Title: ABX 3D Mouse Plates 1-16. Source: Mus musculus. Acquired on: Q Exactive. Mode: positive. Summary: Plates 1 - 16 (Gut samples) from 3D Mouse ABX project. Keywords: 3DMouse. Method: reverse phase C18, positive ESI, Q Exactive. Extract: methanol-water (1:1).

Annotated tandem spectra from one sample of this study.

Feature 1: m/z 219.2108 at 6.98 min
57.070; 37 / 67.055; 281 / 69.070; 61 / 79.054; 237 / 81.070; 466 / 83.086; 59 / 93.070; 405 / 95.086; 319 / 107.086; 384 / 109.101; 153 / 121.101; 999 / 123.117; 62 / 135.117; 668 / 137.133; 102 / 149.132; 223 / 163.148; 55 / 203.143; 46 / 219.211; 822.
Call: Composition C16H27+; not identified further. May be an in-source fragment.
Annotated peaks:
- m/z 67.055 C5H7+
- m/z 69.070 C5H9+
- m/z 79.054 C6H7+
- m/z 81.070 C6H9+
- m/z 83.086 C6H11+
- m/z 93.070 C7H9+
- m/z 95.086 C7H11+
- m/z 107.086 C8H11+
- m/z 109.101 C8H13+
- m/z 121.101 C9H13+ loss of C7H14
- m/z 123.117 C9H15+ loss of C7H12
- m/z 135.117 C10H15+ loss of C6H12
- m/z 137.133 C10H17+ loss of C6H10
- m/z 149.132 C11H17+ loss of C5H10
- m/z 163.148 C12H19+ loss of C4H8
- m/z 219.211 precursor

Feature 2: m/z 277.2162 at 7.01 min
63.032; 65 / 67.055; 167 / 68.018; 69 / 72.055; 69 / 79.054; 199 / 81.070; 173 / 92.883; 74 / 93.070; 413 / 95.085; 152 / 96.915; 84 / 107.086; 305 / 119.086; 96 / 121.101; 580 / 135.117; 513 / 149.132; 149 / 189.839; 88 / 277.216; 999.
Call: Composition C18H29O2+; not identified further. Likely class: Fatty Acyls.
Annotated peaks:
- m/z 67.055 C5H7+
- m/z 79.054 C6H7+
- m/z 81.070 C6H9+
- m/z 93.070 C7H9+
- m/z 95.085 C7H11+
- m/z 107.086 C8H11+
- m/z 119.086 C9H11+
- m/z 121.101 C9H13+
- m/z 135.117 C10H15+
- m/z 149.132 C11H17+
- m/z 277.216 precursor

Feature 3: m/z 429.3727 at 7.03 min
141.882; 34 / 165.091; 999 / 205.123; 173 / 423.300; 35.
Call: Composition C29H49O2+; not identified further.
Annotated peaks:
- m/z 165.091 C10H13O2+
- m/z 205.123 C13H17O2+

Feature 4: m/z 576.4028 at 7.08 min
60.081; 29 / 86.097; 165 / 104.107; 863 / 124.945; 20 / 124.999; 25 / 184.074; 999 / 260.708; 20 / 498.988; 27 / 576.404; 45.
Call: Lipid: LPC 22:2 (C30H58NO7P, [M+H]+).
Annotated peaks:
- m/z 86.097 C5H12N+
- m/z 104.107 C5H14NO+
- m/z 184.074 C5H15NO4P+
- m/z 576.404 precursor

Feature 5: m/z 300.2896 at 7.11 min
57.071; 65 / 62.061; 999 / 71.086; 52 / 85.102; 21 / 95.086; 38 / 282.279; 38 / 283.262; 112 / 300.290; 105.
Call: C18H37NO2, seen as [M+H]+. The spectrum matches Palmitoylethanolamide, C(CCCCCCCCC)CCCCCC(=O)NCCO (MSI level 2). Shorthand NAE 16:0. The spectrum does not place double bonds or branches. (Carboximidic acids and derivatives).
Annotated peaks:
- m/z 57.071 C4H9+
- m/z 62.061 C2H8NO+
- m/z 71.086 C5H11+
- m/z 85.102 C6H13+
- m/z 95.086 C7H11+
- m/z 282.279 C18H36NO+ loss of H2O
- m/z 300.290 precursor

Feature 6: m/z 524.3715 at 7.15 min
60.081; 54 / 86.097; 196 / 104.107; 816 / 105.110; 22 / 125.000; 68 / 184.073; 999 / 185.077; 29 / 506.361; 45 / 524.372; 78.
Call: LPC 18:0, C26H54NO7P, [M+H]+; lysophosphatidylcholine by its class-specific fragments.
Annotated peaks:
- m/z 60.081 C3H10N+
- m/z 86.097 C5H12N+
- m/z 104.107 C5H14NO+
- m/z 125.000 C2H6O4P+
- m/z 184.073 C5H15NO4P+
- m/z 506.361 C26H53NO6P+ loss of H2O
- m/z 524.372 precursor

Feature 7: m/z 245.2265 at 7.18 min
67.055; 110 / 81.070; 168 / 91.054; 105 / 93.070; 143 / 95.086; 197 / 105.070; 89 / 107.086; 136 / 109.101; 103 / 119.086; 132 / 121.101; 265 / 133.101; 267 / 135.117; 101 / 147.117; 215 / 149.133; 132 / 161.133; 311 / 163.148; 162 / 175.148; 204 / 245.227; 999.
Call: Composition C18H29+; not identified further.
Annotated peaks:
- m/z 67.055 C5H7+
- m/z 81.070 C6H9+
- m/z 91.054 C7H7+
- m/z 93.070 C7H9+
- m/z 95.086 C7H11+
- m/z 105.070 C8H9+
- m/z 107.086 C8H11+
- m/z 109.101 C8H13+
- m/z 119.086 C9H11+
- m/z 121.101 C9H13+
- m/z 133.101 C10H13+
- m/z 135.117 C10H15+
- m/z 147.117 C11H15+ loss of C7H14
- m/z 149.133 C11H17+ loss of C7H12
- m/z 161.133 C12H17+ loss of C6H12
- m/z 163.148 C12H19+ loss of C6H10
- m/z 175.148 C13H19+ loss of C5H10
- m/z 245.227 precursor

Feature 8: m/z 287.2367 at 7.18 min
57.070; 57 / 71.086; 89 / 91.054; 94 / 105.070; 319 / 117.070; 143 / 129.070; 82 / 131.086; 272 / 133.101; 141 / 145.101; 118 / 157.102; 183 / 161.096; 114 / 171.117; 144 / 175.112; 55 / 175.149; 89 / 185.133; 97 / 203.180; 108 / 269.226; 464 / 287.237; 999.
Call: Composition C20H31O+; not identified further.
Annotated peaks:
- m/z 57.070 C4H9+
- m/z 71.086 C5H11+
- m/z 91.054 C7H7+
- m/z 105.070 C8H9+
- m/z 117.070 C9H9+
- m/z 129.070 C10H9+
- m/z 131.086 C10H11+
- m/z 133.101 C10H13+
- m/z 145.101 C11H13+
- m/z 157.102 C12H13+
- m/z 161.096 C11H13O+
- m/z 171.117 C13H15+
- m/z 175.112 C12H15O+
- m/z 185.133 C14H17+
- m/z 203.180 C15H23+ loss of C5H8O
- m/z 269.226 C20H29+ loss of H2O
- m/z 287.237 precursor

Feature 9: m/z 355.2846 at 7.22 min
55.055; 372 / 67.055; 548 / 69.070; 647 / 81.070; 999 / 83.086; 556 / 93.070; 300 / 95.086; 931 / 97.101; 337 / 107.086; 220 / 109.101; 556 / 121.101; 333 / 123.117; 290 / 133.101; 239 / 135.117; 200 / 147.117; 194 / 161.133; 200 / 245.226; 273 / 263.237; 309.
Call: Likely formula C21H38O4 ([M+H]+, ion C21H39O4+). Likely class: Fatty Acyls.
Annotated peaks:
- m/z 55.055 C4H7+
- m/z 67.055 C5H7+
- m/z 69.070 C5H9+
- m/z 81.070 C6H9+
- m/z 83.086 C6H11+
- m/z 93.070 C7H9+
- m/z 95.086 C7H11+
- m/z 97.101 C7H13+
- m/z 107.086 C8H11+
- m/z 109.101 C8H13+
- m/z 121.101 C9H13+
- m/z 123.117 C9H15+
- m/z 133.101 C10H13+
- m/z 135.117 C10H15+
- m/z 147.117 C11H15+
- m/z 161.133 C12H17+
- m/z 245.226 C18H29+
- m/z 263.237 C18H31O+ loss of C3H8O3

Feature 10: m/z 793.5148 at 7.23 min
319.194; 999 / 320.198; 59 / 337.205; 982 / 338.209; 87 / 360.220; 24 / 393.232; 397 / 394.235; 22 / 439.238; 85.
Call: No confident match or formula.

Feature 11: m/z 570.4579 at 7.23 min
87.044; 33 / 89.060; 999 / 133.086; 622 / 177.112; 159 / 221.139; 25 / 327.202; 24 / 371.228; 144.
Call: Likely formula C29H60O9 ([M+NH4]+, ion C29H64NO9+). Likely class: Organooxygen compounds.
Ranked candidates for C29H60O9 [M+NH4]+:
- CCCCCCCCCCCC(C)OCCOCCOCCOCCOCCOCCOCCOCCO, p=26%
- CCCCCCCCCCCCCOCCOCCOCCOCCOCCOCCOCCOCCO, p=14%
- CCCCCCCCCCC(CC)OCCOCCOCCOCCOCCOCCOCCOCCO (in silico), p=4%
- CCCCCCC(CCCCCC)OCCOCCOCCOCCOCCOCCOCCOCCO (in silico), p=3%
- other, p=53%
Annotated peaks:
- m/z 89.060 C4H9O2+
- m/z 133.086 C6H13O3+
- m/z 177.112 C8H17O4+
- m/z 371.228 C16H35O9+

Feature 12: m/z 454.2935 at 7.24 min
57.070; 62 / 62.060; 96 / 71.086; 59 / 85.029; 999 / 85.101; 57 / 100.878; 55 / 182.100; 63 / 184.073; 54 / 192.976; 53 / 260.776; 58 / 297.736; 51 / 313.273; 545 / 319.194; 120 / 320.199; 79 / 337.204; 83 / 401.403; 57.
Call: Best ion formula, uncertain: C21H45NO7P+. Likely class: Glycerophospholipids.
Annotated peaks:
- m/z 57.070 C4H9+
- m/z 62.060 C2H8NO+
- m/z 71.086 C5H11+
- m/z 85.029 C4H5O2+
- m/z 85.101 C6H13+
- m/z 184.073 C5H15NO4P+
- m/z 313.273 C19H37O3+
- m/z 320.199 C15H31NO4P+

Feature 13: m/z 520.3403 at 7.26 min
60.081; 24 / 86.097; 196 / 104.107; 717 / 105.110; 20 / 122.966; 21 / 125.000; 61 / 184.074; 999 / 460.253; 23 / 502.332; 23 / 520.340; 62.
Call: [M+H]+ of LPC 18:2, C26H50NO7P (rule-based lipid annotation).
Annotated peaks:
- m/z 86.097 C5H12N+
- m/z 104.107 C5H14NO+
- m/z 125.000 C2H6O4P+
- m/z 184.074 C5H15NO4P+
- m/z 520.340 precursor

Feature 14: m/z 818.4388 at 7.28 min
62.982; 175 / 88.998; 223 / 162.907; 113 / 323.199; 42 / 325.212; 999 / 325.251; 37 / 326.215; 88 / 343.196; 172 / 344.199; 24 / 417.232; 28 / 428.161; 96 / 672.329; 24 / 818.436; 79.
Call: No confident match or formula.

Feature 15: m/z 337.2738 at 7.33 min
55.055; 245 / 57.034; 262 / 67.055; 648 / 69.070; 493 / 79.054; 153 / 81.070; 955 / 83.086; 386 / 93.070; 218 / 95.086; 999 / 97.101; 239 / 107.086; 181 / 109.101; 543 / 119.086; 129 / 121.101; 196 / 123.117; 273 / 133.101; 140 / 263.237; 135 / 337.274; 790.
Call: Composition C21H37O3+; not identified further.
Annotated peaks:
- m/z 55.055 C4H7+
- m/z 57.034 C3H5O+
- m/z 67.055 C5H7+
- m/z 69.070 C5H9+
- m/z 79.054 C6H7+
- m/z 81.070 C6H9+
- m/z 83.086 C6H11+
- m/z 93.070 C7H9+
- m/z 95.086 C7H11+
- m/z 97.101 C7H13+
- m/z 107.086 C8H11+
- m/z 109.101 C8H13+
- m/z 119.086 C9H11+
- m/z 121.101 C9H13+
- m/z 123.117 C9H15+
- m/z 133.101 C10H13+
- m/z 263.237 C18H31O+ loss of C3H6O2
- m/z 337.274 precursor

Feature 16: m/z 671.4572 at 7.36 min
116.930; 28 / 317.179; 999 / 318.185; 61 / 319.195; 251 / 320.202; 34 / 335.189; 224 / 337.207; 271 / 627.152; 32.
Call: Not annotated.

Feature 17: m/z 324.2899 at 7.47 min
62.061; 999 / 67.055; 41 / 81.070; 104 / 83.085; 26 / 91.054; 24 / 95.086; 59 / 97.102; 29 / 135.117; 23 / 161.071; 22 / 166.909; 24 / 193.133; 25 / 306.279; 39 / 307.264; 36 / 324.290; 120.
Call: Lipid NAE 18:2 (C20H37NO2, [M+H]+); chains and positions are not fixed.
Annotated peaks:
- m/z 62.061 C2H8NO+
- m/z 67.055 C5H7+
- m/z 81.070 C6H9+
- m/z 95.086 C7H11+
- m/z 324.290 precursor

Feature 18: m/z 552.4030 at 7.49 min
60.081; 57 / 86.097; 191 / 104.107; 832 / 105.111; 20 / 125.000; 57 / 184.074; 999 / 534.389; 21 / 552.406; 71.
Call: Lipid: LPC 20:0 (C28H58NO7P, [M+H]+).
Annotated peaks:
- m/z 60.081 C3H10N+
- m/z 86.097 C5H12N+
- m/z 104.107 C5H14NO+
- m/z 125.000 C2H6O4P+
- m/z 184.074 C5H15NO4P+
- m/z 552.406 precursor

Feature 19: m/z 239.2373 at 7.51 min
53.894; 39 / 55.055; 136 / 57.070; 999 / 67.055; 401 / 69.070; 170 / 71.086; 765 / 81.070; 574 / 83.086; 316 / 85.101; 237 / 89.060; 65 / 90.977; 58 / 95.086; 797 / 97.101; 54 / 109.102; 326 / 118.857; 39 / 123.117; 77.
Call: Composition C16H31O+; not identified further. Likely class: Fatty Acyls.
Annotated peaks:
- m/z 55.055 C4H7+
- m/z 57.070 C4H9+
- m/z 67.055 C5H7+
- m/z 69.070 C5H9+
- m/z 71.086 C5H11+
- m/z 81.070 C6H9+
- m/z 83.086 C6H11+
- m/z 85.101 C6H13+
- m/z 95.086 C7H11+
- m/z 97.101 C7H13+
- m/z 109.102 C8H13+
- m/z 123.117 C9H15+

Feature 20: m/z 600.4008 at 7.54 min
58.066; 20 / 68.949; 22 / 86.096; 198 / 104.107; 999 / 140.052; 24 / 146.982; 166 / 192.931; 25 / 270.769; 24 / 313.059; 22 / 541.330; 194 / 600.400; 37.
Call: Likely formula C30H60NO7P ([M+Na]+, ion C30H60NNaO7P+). Likely class: Glycerophospholipids.
Annotated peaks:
- m/z 86.096 C5H12N+
- m/z 104.107 C5H14NO+
- m/z 146.982 C2H5NaO4P+
- m/z 541.330 C27H51NaO7P+ loss of C3H9N
- m/z 600.400 precursor

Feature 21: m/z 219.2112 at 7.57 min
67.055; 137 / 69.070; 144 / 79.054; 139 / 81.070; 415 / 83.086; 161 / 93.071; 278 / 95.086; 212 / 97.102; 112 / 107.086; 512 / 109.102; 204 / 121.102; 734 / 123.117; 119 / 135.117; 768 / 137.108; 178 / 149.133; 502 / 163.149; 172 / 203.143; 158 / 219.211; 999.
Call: Composition C16H27+; not identified further.
Annotated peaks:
- m/z 67.055 C5H7+
- m/z 69.070 C5H9+
- m/z 79.054 C6H7+
- m/z 81.070 C6H9+
- m/z 83.086 C6H11+
- m/z 93.071 C7H9+
- m/z 95.086 C7H11+
- m/z 97.102 C7H13+
- m/z 107.086 C8H11+
- m/z 109.102 C8H13+
- m/z 121.102 C9H13+ loss of C7H14
- m/z 123.117 C9H15+ loss of C7H12
- m/z 135.117 C10H15+ loss of C6H12
- m/z 149.133 C11H17+ loss of C5H10
- m/z 163.149 C12H19+ loss of C4H8
- m/z 219.211 precursor

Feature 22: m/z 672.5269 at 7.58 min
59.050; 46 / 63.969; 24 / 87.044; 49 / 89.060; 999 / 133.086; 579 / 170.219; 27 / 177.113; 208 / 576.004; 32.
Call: Likely formula C34H70O11 ([M+NH4]+, ion C34H74NO11+). Likely class: Organooxygen compounds.
Ranked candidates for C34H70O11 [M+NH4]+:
- CCCCCCCCCCCCCCOCCOCCOCCOCCOCCOCCOCCOCCOCCOCCO, p=28%
- CCCCCCCCCCCCC(C)OCCOCCOCCOCCOCCOCCOCCOCCOCCOCCO (in silico), p=5%
- other, p=67%
Annotated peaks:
- m/z 59.050 C3H7O+
- m/z 87.044 C4H7O2+
- m/z 89.060 C4H9O2+
- m/z 133.086 C6H13O3+
- m/z 177.113 C8H17O4+

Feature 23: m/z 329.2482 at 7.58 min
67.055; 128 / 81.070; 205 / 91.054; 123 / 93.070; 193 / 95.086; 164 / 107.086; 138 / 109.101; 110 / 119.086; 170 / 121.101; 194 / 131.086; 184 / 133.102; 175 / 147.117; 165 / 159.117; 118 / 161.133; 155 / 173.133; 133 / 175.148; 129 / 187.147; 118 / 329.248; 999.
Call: Composition C22H33O2+; not identified further. Likely class: Fatty Acyls.
Annotated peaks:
- m/z 67.055 C5H7+
- m/z 81.070 C6H9+
- m/z 91.054 C7H7+
- m/z 93.070 C7H9+
- m/z 95.086 C7H11+
- m/z 107.086 C8H11+
- m/z 109.101 C8H13+
- m/z 119.086 C9H11+
- m/z 121.101 C9H13+
- m/z 131.086 C10H11+
- m/z 133.102 C10H13+
- m/z 147.117 C11H15+
- m/z 159.117 C12H15+
- m/z 161.133 C12H17+
- m/z 173.133 C13H17+
- m/z 175.148 C13H19+
- m/z 187.147 C14H19+
- m/z 329.248 precursor

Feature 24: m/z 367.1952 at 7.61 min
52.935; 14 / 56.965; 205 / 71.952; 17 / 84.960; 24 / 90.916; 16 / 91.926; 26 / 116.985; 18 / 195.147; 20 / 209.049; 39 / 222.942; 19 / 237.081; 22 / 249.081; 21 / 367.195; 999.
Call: No confident match or formula.

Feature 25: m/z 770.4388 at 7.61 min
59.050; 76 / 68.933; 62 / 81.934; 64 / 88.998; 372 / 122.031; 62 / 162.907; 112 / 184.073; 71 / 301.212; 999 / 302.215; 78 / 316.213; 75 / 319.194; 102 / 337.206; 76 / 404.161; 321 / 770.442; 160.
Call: Unknown.

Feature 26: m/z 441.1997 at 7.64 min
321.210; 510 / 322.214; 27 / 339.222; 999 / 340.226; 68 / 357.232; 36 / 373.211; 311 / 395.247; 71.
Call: Unknown.

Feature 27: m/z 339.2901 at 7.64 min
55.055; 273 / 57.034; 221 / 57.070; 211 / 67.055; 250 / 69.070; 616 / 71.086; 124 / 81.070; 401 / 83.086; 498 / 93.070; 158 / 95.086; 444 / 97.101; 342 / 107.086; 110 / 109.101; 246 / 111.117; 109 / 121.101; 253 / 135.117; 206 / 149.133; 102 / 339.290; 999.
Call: Composition C21H39O3+; not identified further. Likely class: Glycerolipids.
Annotated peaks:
- m/z 55.055 C4H7+
- m/z 57.034 C3H5O+
- m/z 57.070 C4H9+
- m/z 67.055 C5H7+
- m/z 69.070 C5H9+
- m/z 71.086 C5H11+
- m/z 81.070 C6H9+
- m/z 83.086 C6H11+
- m/z 93.070 C7H9+
- m/z 95.086 C7H11+
- m/z 97.101 C7H13+
- m/z 107.086 C8H11+
- m/z 109.101 C8H13+
- m/z 111.117 C8H15+
- m/z 121.101 C9H13+
- m/z 135.117 C10H15+
- m/z 149.133 C11H17+
- m/z 339.290 precursor

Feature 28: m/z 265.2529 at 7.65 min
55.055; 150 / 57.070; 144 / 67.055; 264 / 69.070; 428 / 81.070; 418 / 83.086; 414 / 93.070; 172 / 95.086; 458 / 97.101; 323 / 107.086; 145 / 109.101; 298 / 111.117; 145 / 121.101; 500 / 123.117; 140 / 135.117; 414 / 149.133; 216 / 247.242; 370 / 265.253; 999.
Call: Composition C18H33O+; not identified further. Likely class: Fatty Acyls.
Annotated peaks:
- m/z 55.055 C4H7+
- m/z 57.070 C4H9+
- m/z 67.055 C5H7+
- m/z 69.070 C5H9+
- m/z 81.070 C6H9+
- m/z 83.086 C6H11+
- m/z 93.070 C7H9+
- m/z 95.086 C7H11+
- m/z 97.101 C7H13+
- m/z 107.086 C8H11+
- m/z 109.101 C8H13+
- m/z 111.117 C8H15+
- m/z 121.101 C9H13+
- m/z 123.117 C9H15+
- m/z 135.117 C10H15+
- m/z 149.133 C11H17+
- m/z 247.242 C18H31+ loss of H2O
- m/z 265.253 precursor

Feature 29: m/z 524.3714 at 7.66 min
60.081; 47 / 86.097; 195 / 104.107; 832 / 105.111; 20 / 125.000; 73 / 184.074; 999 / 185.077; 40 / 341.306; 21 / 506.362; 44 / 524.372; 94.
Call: Lipid: LPC 18:0 (C26H54NO7P, [M+H]+).
Annotated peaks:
- m/z 60.081 C3H10N+
- m/z 86.097 C5H12N+
- m/z 104.107 C5H14NO+
- m/z 125.000 C2H6O4P+
- m/z 184.074 C5H15NO4P+
- m/z 506.362 C26H53NO6P+ loss of H2O
- m/z 524.372 precursor
